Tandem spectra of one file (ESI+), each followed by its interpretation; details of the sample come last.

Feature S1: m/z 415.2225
{[69.0696, 0.05] C5H9+,[70.0649, 0.09] C4H8N+,[72.0806, 0.06] C4H10N+,[84.0810, 0.03],[86.0969, 0.98] C5H12N+,[103.1228, 0.06] C5H15N2+,[107.0492, 0.12] C7H7O+,[123.0438, 0.10] C7H7O2+,[143.1184, 0.03],[165.0542, 0.06] C9H9O3+,[234.1483, 0.20] C14H20NO2+,[250.1435, 0.19] C14H20NO3+,[251.1756, 0.36] C14H23N2O2+,[267.1704, 0.41] C14H23N2O3+,[272.1755, 0.05],[284.1966, 0.04],[397.2126, 0.06] C23H29N2O4+ loss of H2O,[415.2214, 1.00] C23H31N2O5+ (precursor)}
ID: Ion C23H31N2O5+, likely [M+H]+ of C23H30N2O5; structure open. Class: Phenols. Retention time: 567 s. CE 30.
Structure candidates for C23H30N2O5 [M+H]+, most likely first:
- O=C(CCc1ccc(O)cc1)NCCCCCNC(=O)CCc1ccc(O)c(O)c1 (in silico), p=0.20
- something else, p=0.80

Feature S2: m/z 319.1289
{[69.8938, 0.08],[92.8617, 0.09],[226.0742, 0.18] C13H10N2O2+•,[241.0978, 0.70] C14H13N2O2+ loss of C2H6O3,[255.1138, 0.18] C15H15N2O2+ loss of CH2O2 + H2O,[256.0972, 0.40] C15H14NO3+ loss of CH5NO2,[283.1082, 1.00] C16H15N2O3+ loss of 2 H2O,[301.1190, 0.74] C16H17N2O4+ loss of H2O,[301.1540, 0.15],[302.1029, 0.28] C16H16NO5+ loss of NH3}
ID: Ion C16H19N2O5+, likely [M+H]+ of C16H18N2O5; structure open. Retention time: 568 s. CE 30.
Structure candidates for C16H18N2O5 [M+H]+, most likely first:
- C=CC1=C(C)C(=O)NC1(O)C=C1NC(=O)C(CCC(=O)O)=C1C, p=0.19
- C=CC1=C(C)C(=O)NC1=CC1(O)NC(=O)C(CCC(=O)O)=C1C, p=0.08
- C=CC1=C(C)C(O)(C=C2NC(=O)C(CCC(=O)O)=C2C)NC1=O, p=0.06
- something else, p=0.67

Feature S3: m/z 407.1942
{[70.0649, 0.04] C4H8N+,[74.9756, 0.01],[84.0811, 0.03] C5H10N+,[86.0969, 0.10] C5H12N+,[120.0807, 0.04] C8H10N+,[129.1017, 0.01] C6H13N2O+,[136.0758, 0.02] C8H10NO+,[143.1178, 0.01] C7H15N2O+,[187.1438, 0.01] C9H19N2O2+,[187.9506, 0.01],[407.1946, 1.00] C22H28N2NaO4+ (precursor)}
ID: Ion C22H28N2NaO4+, likely [M+Na]+ of C22H28N2O4; structure open. Another ion of the same compound would help confirm this. Retention time: 569 s. CE 30.

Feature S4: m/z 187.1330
{[55.9345, 0.15],[67.0542, 0.29] C5H7+,[71.0492, 0.70] C4H7O+,[81.0701, 0.18] C6H9+,[85.0653, 1.00] C5H9O+,[91.0545, 0.24] C7H7+ loss of C3H12O3,[93.0703, 0.12] C7H9+ loss of C3H10O3,[105.0702, 0.10] C8H9+ loss of C2H10O3,[107.0853, 0.23] C8H11+ loss of C2H8O3,[109.1012, 0.50] C8H13+ loss of C2H6O3,[114.9718, 0.15],[119.9752, 0.26],[123.0806, 0.10] C8H11O+ loss of C2H8O2,[123.1166, 0.11] C9H15+ loss of CH2O2 + H2O,[133.1013, 0.98] C10H13+ loss of 3 H2O,[151.1120, 0.68] C10H15O+ loss of 2 H2O,[163.9401, 0.19],[169.1227, 0.29] C10H17O2+ loss of H2O}
ID: Composition C10H19O3+; not identified further. Retention time: 570 s. CE 30.

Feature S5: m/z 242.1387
{[69.0336, 0.05] C4H5O+,[83.0497, 0.21] C5H7O+,[139.1119, 0.52] C9H15O+,[140.0706, 0.07] C7H10NO2+,[167.1068, 1.00] C10H15O2+ loss of C2H5NO2,[168.0660, 0.05] C8H10NO3+ loss of C4H10O}
ID: Composition C12H20NO4+; not identified further. Class: Carboxylic acids and derivatives. Retention time: 568 s. CE 30.

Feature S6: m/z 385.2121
{[72.0808, 0.39] C4H10N+,[107.0492, 0.24] C7H7O+,[149.0600, 0.07] C9H9O2+,[219.1500, 0.06] C13H19N2O+,[220.1333, 1.00] C13H18NO2+,[237.1598, 0.72] C13H21N2O2+,[385.2123, 0.97] C22H29N2O4+ (precursor)}
ID: Composition C22H29N2O4+; not identified further. Retention time: 569 s. CE 30.

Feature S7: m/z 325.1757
{[70.0650, 0.05] C4H8N+,[73.8834, 0.04],[84.0807, 0.04] C5H10N+,[120.0801, 0.04] C8H10N+,[126.0912, 0.09] C7H12NO+,[136.0762, 0.08] C8H10NO+,[160.0754, 0.09] C10H10NO+,[164.0705, 0.89] C9H10NO2+,[182.0268, 0.05],[182.0814, 1.00] C9H12NO3+,[213.8572, 0.05],[248.0954, 0.05]}
ID: Tentative composition C16H25N2O5+. Another ion of the same compound would help confirm this. Retention time: 570 s. CE 30.

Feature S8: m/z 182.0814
{[116.9659, 0.07],[136.0759, 0.59] C8H10NO+ loss of CH2O2,[139.9824, 0.14],[164.0706, 1.00] C9H10NO2+ loss of H2O}
ID: Ion C9H12NO3+, likely [M+H]+ of C9H11NO3; structure open. Retention time: 569 s. CE 30.

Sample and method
MS platform: Thermo Q Exactive Orbitrap
Run type: pooled QC
Sample: chromatography: Reversed phase; Thermo Hypersil GOLD aQ (100 x 2.1mm,1.9um); material: Feces
Dataset: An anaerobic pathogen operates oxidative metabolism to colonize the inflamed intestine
